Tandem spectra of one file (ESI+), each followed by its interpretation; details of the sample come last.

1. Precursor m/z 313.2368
major (> 25 %): 295.2260 [C18H31O3+ (H2O lost)],141.1273,277.2158 [C18H29O2+ (2 H2O lost)],71.0858 [C5H11+],99.0805 [C6H11O+],169.1225 [C10H17O2+],81.0700 [C6H9+]. minor (≤ 25 %): 67.0546 [C5H7+],109.1012 [C8H13+],296.2294,107.0856 [C8H11+],95.0855 [C7H11+],135.1168 [C10H15+],93.0699 [C7H9+],163.1118 [C11H15O+],127.1117 [C8H15O+],97.1012 [C7H13+],121.1012,133.1012 [C10H13+],83.0857 [C6H11+],161.1325 [C12H17+],119.0856 [C9H11+],151.1118 [C10H15O+],278.2190,69.0702 [C5H9+],145.1012 [C11H13+],125.0961 [C8H13O+],267.1737,189.1122,79.0544 [C6H7+],153.1273 [C10H17O+],259.2055 [C18H27O+ (3 H2O lost)],85.0649 [C5H9O+],179.1430 [C12H19O+],55.0547 [C4H7+],91.0543 [C7H7+].
Assignment: Level 3: related to FA 18:2;O, with +O (+15.9949 Da). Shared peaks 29, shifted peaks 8. Likely C18H32O4, observed as [M+H]+. Reads as an extra oxygen (hydroxylated or oxidized form). The link is tentative. tR 4.2 min.

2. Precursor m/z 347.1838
major (> 25 %): 329.1742 [C20H25O4+ (H2O lost)],347.1826 [precursor]. minor (≤ 25 %): 330.1771,201.0910 [C13H13O2+],283.1674 [C19H23O2+ (CH2O2 + H2O lost)],189.1122 [C9H17O4+],227.1069 [C15H15O2+],95.0856 [C7H11+],125.0960 [C8H13O+],97.1012 [C7H13+],107.0855 [C8H11+],301.1788 [C19H25O3+ (CH2O2 lost)],179.0703 [C10H11O3+],261.1487 [C16H21O3+ (C4H6O2 lost)],109.1012 [C8H13+],149.0965 [C10H13O+],81.0701 [C6H9+].
Assignment: C20H27O5+; most likely C20H26O5 as [M+H]+. No structure assigned. tR 4.2 min.

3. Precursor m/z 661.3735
major (> 25 %): 331.1900 [C20H27O4+],313.1790 [C20H25O3+]. minor (≤ 25 %): 332.1934,203.1065 [C13H15O2+],159.0805 [C11H11O+],285.1480 [C18H21O3+],314.1825,267.1740 [C19H23O+].
Assignment: Ion formula C40H53O8+; adduct and structure open. tR 4.0 min.

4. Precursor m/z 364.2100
major (> 25 %): 283.1688 [C19H23O2+ (CH7NO3 lost)],329.1744 [C20H25O4+ (H2O + NH3 lost)],237.1637 [C18H21+]. minor (≤ 25 %): 284.1721,330.1778,227.1067,346.1727,238.1672.
Assignment: C20H30NO5+; most likely C20H26O5 as [M+NH4]+. No structure assigned. tR 4.0 min.
Possible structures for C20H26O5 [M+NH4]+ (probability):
- CC(C(=O)O)c1ccc2c(c1)C(O)CC1C(C)(C(=O)O)CCCC21C (in silico) (0.08)
- CC(CO)c1ccc2c(c1)C(=O)CC1C(C)(C(=O)O)CCC(O)C21C (0.05)
- other (0.87)

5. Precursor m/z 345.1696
major (> 25 %): 217.0860 [C13H13O3+],345.1697 [precursor]. minor (≤ 25 %): 218.0893,299.1634 [C19H23O3+ (CH2O2 lost)],253.1584 [C18H21O+ (C2H4O4 lost)],283.1685 [C19H23O2+ (CH2O3 lost)],229.0858 [C14H13O3+],177.0546 [C10H9O3+],243.1013 [C15H15O3+],157.1012 [C12H13+].
Assignment: C20H25O5+; most likely C20H24O5 as [M+H]+. No structure assigned. Class: Prenol lipids. tR 4.0 min.
Possible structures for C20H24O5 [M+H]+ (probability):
- CC(C(=O)O)c1ccc2c(c1)C(=O)CC1C(C)(C(=O)O)CCCC21C (in silico) (0.19)
- CC1(C(=O)O)CCCC2(C)C3=C(CCC12)C(=O)C1=C(CC3)C(=O)OC1 (0.05)
- other (0.76)

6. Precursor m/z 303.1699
major (> 25 %): 303.1692 [precursor],243.1492 [C15H19N2O+ (C2H4O2 lost)]. minor (≤ 25 %): 244.1526,166.0863 [C9H12NO2+],148.0756 [C9H10NO+],230.1413,285.1587 [C17H21N2O2+ (H2O lost)],256.2138,287.1385 [C16H19N2O3+ (CH4 lost)],124.0757 [C7H10NO+].
Assignment: Ion formula C17H23N2O3+; adduct and structure open. Class: Tetrapyrroles and derivatives. tR 3.9 min.

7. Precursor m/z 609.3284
major (> 25 %): 180.1019 [C10H14NO2+],301.1540 [C17H21N2O3+],305.1494 [C16H21N2O4+],287.1385 [C16H19N2O3+]. minor (≤ 25 %): 302.1573,181.1053,245.1283 [C14H17N2O2+],306.1528,305.1847 [C17H25N2O3+],288.1419.
Assignment: Ion formula C33H45N4O7+; adduct and structure open. Class: Tetrapyrroles and derivatives. tR 3.9 min.

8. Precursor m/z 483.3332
major (> 25 %): 429.3000 [C27H41O4+ (3 H2O lost)],411.2894 [C27H39O3+ (H8O4 lost)],75.0266,430.3034,413.3048,412.2930. minor (≤ 25 %): 113.0960 [C7H13O+],95.0855 [C7H11+],159.1169 [C12H15+],253.1949 [C19H25+],145.1013 [C11H13+],107.0855 [C8H11+],109.1013 [C8H13+],365.2834 [C26H37O+],92.0529,121.1012,81.0701 [C6H9+],147.1169 [C11H15+],133.1012 [C10H13+],211.1487 [C16H19+],119.0855 [C9H11+],431.3148,157.1012 [C12H13+],93.0699 [C7H9+],383.2951 [C26H39O2+],135.1169 [C10H15+],161.1324 [C12H17+],105.0699 [C8H9+],173.1324 [C13H17+],213.1637 [C16H21+],131.0854 [C10H11+],393.2786 [C27H37O2+ (H10O5 lost)],183.1167 [C14H15+],171.1168 [C13H15+],197.1329 [C15H17+],199.1481 [C15H19+].
Assignment: C27H47O7+; most likely C27H46O7 as [M+H]+. No structure assigned. tR 4.0 min.

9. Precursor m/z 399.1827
major (> 25 %): 121.1012,147.1168 [C11H15+],133.1012 [C10H13+],135.1168 [C10H15+],107.0855 [C8H11+]. minor (≤ 25 %): 255.2105 [C19H27+],353.1770 [C19H29O4S+ (CH2O2 lost)],345.2063,81.0701 [C6H9+],93.0699 [C7H9+],167.1068,139.1117,95.0856 [C7H11+],109.1013 [C8H13+],301.2155 [C20H29O2+ (H2O4S lost)],105.0699 [C8H9+],123.1168 [C9H15+],335.1890,145.1012 [C11H13+],173.1326 [C13H17+],119.0856 [C9H11+],122.1045,149.1327 [C11H17+],130.0499,159.1169 [C12H15+],131.0855 [C10H11+],289.2159,161.1324 [C12H17+],91.0542 [C7H7+],79.0544 [C6H7+],199.1482 [C15H19+],157.1013 [C12H13+],221.1539,69.0701,283.2052,317.1782.
Assignment: Level 3: related to the [M+H-H2O]+ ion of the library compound, C=C1CCC2C(C)(C(=O)O)CCCC2(C)C1CCC(=CCO)CO, with +O3S (+79.9568 Da). 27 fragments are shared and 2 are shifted. That gives C20H31O6S+. The scaffold is a hypothesis. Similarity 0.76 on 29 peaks. tR 4.1 min.

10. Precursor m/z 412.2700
major (> 25 %): 294.2422 [C18H32NO2+]. minor (≤ 25 %): 276.2317 [C18H30NO+],295.2457,81.0701 [C6H9+],95.0856 [C7H11+],364.2484 [C21H34NO4+ (CH4O2 lost)],282.2423 [C17H32NO2+],121.1012,109.1012 [C8H13+],107.0855 [C8H11+],247.2056 [C17H27O+],93.0699 [C7H9+],133.1012 [C10H13+],135.1169 [C10H15+],159.1171 [C12H15+],395.2971,147.1169 [C11H15+],145.1011 [C11H13+],67.0546 [C5H7+],119.0855 [C9H11+],157.1013 [C12H13+],357.2701,105.0699 [C8H9+],123.1168 [C9H15+],131.0856 [C10H11+],149.1327 [C11H17+],79.0544 [C6H7+],161.1330 [C12H17+],97.1012 [C7H13+],264.2325 [C17H30NO+],69.0702 [C5H9+],173.1324 [C13H17+],394.2575 [C22H36NO5+ (H2O lost)],353.2472,100.0394 [C4H6NO2+].
Assignment: Ion formula C22H38NO6+; adduct and structure open. tR 4.2 min.

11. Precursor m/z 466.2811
major (> 25 %): 331.2265 [C21H31O3+]. minor (≤ 25 %): 332.2298,101.0234 [C4H5O3+],313.2154 [C21H29O2+],85.0649 [C5H9O+],295.2050,395.2956,109.1012 [C8H13+],413.3078,301.2157 [C20H29O2+],81.0700 [C6H9+],95.0855 [C7H11+],119.0339 [C4H7O4+],105.0699 [C8H9+],165.0911 [C10H13O2+],147.1168 [C11H15+],145.1012 [C11H13+],107.0855 [C8H11+],133.1012 [C10H13+],283.2049 [C20H27O+],119.0856 [C9H11+],121.1011,314.2186,159.1171 [C12H15+].
Assignment: C25H40NO7+; most likely C25H36O7 as [M+NH4]+. No structure assigned. tR 4.1 min.

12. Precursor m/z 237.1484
major (> 25 %): 95.0856 [C7H11+],237.1485 [precursor],109.1012 [C8H13+],135.0804 [C9H11O+],181.0861 [C10H13O3+ (C4H8 lost)],81.0701 [C6H9+],121.1012,121.0648 [C8H9O+],219.1382 [C14H19O2+ (H2O lost)],178.1223. minor (≤ 25 %): 123.1168 [C9H15+],173.1324 [C13H17+ (CH2O2 + H2O lost)],93.0700 [C7H9+],107.0855 [C8H11+],201.1274 [C14H17O+ (2 H2O lost)],159.1169 [C12H15+ (C2H6O3 lost)],67.0547 [C5H7+],191.1430 [C13H19O+ (CH2O2 lost)],79.0544 [C6H7+],137.1324 [C10H17+],83.0857 [C6H11+],195.1377 [C12H19O2+ (C2H2O lost)],131.0855 [C10H11+],69.0702 [C5H9+],177.1638,135.1167 [C10H15+],177.1277 [C12H17O+ (C2H4O2 lost)],183.1171 [C14H15+ (3 H2O lost)],123.0803 [C8H11O+],91.0543 [C7H7+],96.0887,117.0699 [C9H9+],219.1732,105.0697 [C8H9+],107.0491 [C7H7O+],119.0857 [C9H11+].
Assignment: Ion formula C14H21O3+; adduct and structure open. tR 4.1 min.

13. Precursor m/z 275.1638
major (> 25 %): 275.1638 [precursor],147.0804 [C10H11O+],229.1587 [C16H21O+ (CH2O2 lost)]. minor (≤ 25 %): 107.0491 [C7H7O+],173.0961 [C12H13O+],133.0647 [C9H9O+],159.0805 [C11H11O+],109.1012 [C8H13+],95.0855 [C7H11+],97.0648 [C6H9O+],121.0648 [C8H9O+],230.1624,257.1538 [C17H21O2+ (H2O lost)],109.0648 [C7H9O+],121.1011,81.0700 [C6H9+],148.0836,211.1485 [C16H19+ (CH2O2 + H2O lost)],145.1013 [C11H13+],69.0702 [C5H9+],201.1274 [C14H17O+ (C3H6O2 lost)],159.1167 [C12H15+],107.0853 [C8H11+],149.0961 [C10H13O+],161.0962 [C11H13O+],133.1009 [C10H13+],113.9637,105.0699 [C8H9+],119.0856 [C9H11+],223.1165,173.1324 [C13H17+],203.1016,147.1168 [C11H15+],83.0857 [C6H11+],171.1168 [C13H15+],239.1434 [C17H19O+ (2 H2O lost)].
Assignment: C17H23O3+; most likely C17H22O3 as [M+H]+. No structure assigned. tR 4.0 min.
Possible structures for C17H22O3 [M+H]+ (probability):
- Podocarpic acid, CC1(C(=O)O)CCCC2(C)c3cc(O)ccc3CCC12 (0.29)
- CC1(C(=O)O)CCCC2(C)C3C=CC(=O)C=C3CCC12 (in silico) (0.03)
- other (0.68)

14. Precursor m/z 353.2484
major (> 25 %): 353.2497 [precursor],335.2375 [C24H31O+ (H2O lost)]. minor (≤ 25 %): 211.1481 [C16H19+],336.2409,157.1013 [C12H13+],159.1170 [C12H15+],125.0961 [C8H13O+],81.0701 [C6H9+],145.1012 [C11H13+],95.0856 [C7H11+],317.2282 [C24H29+ (2 H2O lost)],107.0856 [C8H11+],119.0855 [C9H11+],171.1169 [C13H15+],183.1169 [C14H15+],93.0699 [C7H9+],277.1956 [C21H25+ (C3H8O2 lost)],229.1589 [C16H21O+],131.0857 [C10H11+],147.1168 [C11H15+],133.1013 [C10H13+],121.1010,105.0700 [C8H9+],185.1326 [C14H17+],123.0802 [C8H11O+],109.1012 [C8H13+],197.1325 [C15H17+],253.1590 [C18H21O+],175.1116 [C12H15O+],169.1010 [C13H13+],295.2050 [C21H27O+ (C3H6O lost)],143.0856 [C11H11+],173.1324 [C13H17+],225.1640 [C17H21+],243.1742 [C17H23O+],199.1478 [C15H19+].
Assignment: Ion formula C24H33O2+; adduct and structure open. May be an in-source fragment. tR 4.2 min.

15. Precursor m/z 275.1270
major (> 25 %): 275.1278 [precursor]. minor (≤ 25 %): 147.0805 [C10H11O+],133.0648 [C9H9O+],149.0961 [C10H13O+],95.0855 [C7H11+],229.1590,109.1011 [C8H13+],257.1174 [C16H17O3+ (H2O lost)],81.0700 [C6H9+],121.1011,105.0699 [C8H9+],107.0491 [C7H7O+],162.0673 [C10H10O2+•],229.1228 [C15H17O2+ (CH2O2 lost)],187.1118 [C13H15O+ (C3H4O3 lost)],119.0855 [C9H11+],159.0810 [C11H11O+],107.0856 [C8H11+],123.1169 [C9H15+],229.1949,133.1013 [C10H13+],147.1168 [C11H15+],173.0961 [C12H13O+],121.0648 [C8H9O+],97.0649 [C6H9O+],145.1015 [C11H13+],159.1166 [C12H15+],257.1904,179.0702 [C10H11O3+ (C6H8O lost)],69.0701 [C5H9+],67.0545 [C5H7+],135.1169 [C10H15+],173.1326 [C13H17+],149.1324,93.0701 [C7H9+],91.0541 [C7H7+].
Assignment: Ion formula C16H19O4+; adduct and structure open. tR 4.1 min.

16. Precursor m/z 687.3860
major (> 25 %): 355.1882,337.1771 [C20H26NaO3+]. minor (≤ 25 %): 356.1914,338.1803.
Assignment: Ion formula C40H56NaO8+; adduct and structure open. tR 4.0 min.

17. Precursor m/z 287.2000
major (> 25 %): 287.2001 [precursor],227.1432 [C16H19O+ (C3H8O lost)],133.1011 [C10H13+],241.1954 [C18H25+ (CH2O2 lost)],95.0856 [C7H11+],185.1328 [C14H17+],107.0855 [C8H11+],109.1012 [C8H13+],81.0701 [C6H9+],159.1170 [C12H15+],269.1894 [C19H25O+ (H2O lost)],121.1012,119.0855 [C9H11+]. minor (≤ 25 %): 123.1169 [C9H15+],145.1012 [C11H13+],147.1171 [C11H15+],105.0701 [C8H9+],93.0700 [C7H9+],173.1323 [C13H17+],171.1165 [C13H15+],199.1484 [C15H19+ (C4H8O2 lost)],69.0703 [C5H9+],135.1167 [C10H15+],159.0812 [C11H11O+],131.0857 [C10H11+],157.1013 [C12H13+],67.0545 [C5H7+],224.1253,161.1329 [C12H17+],71.0494 [C4H7O+],143.0856 [C11H11+],269.2257,197.1320 [C15H17+ (C4H10O2 lost)],133.0649 [C9H9O+],149.0961 [C10H13O+],228.1468.
Assignment: Ion formula C19H27O2+; adduct and structure open. May be an in-source fragment. tR 4.1 min.

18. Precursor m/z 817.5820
major (> 25 %): 355.2633 [C24H35O2+],373.2738 [C24H37O3+]. minor (≤ 25 %): 356.2665,159.1169 [C12H15+],337.2522 [C24H33O+],161.1325 [C12H17+],374.2773,147.1168 [C11H15+],81.0700 [C6H9+],173.1324 [C13H17+],319.2418 [C24H31+],145.1011 [C11H13+],213.1638 [C16H21+],199.1479 [C15H19+],135.1167 [C10H15+],109.1012 [C8H13+],175.1480 [C13H19+],121.1012,95.0855 [C7H11+],133.1012 [C10H13+],207.1379 [C13H19O2+],193.1222 [C12H17O2+],149.1325 [C11H17+].
Assignment: Ion formula C48H81O10+; adduct and structure open. Class: Steroids and steroid derivatives. tR 3.9 min.
Possible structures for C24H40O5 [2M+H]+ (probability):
- Muricholic acid, CC(CCC(=O)O)C1CCC2C3C(O)C(O)C4CC(O)CCC4(C)C3CCC12C (0.30)
- other (0.70)

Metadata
Organism: Rattus norvegicus
Mass spectrometer: Q Exactive
This injection: material: feces
Project: ONR RatStudy
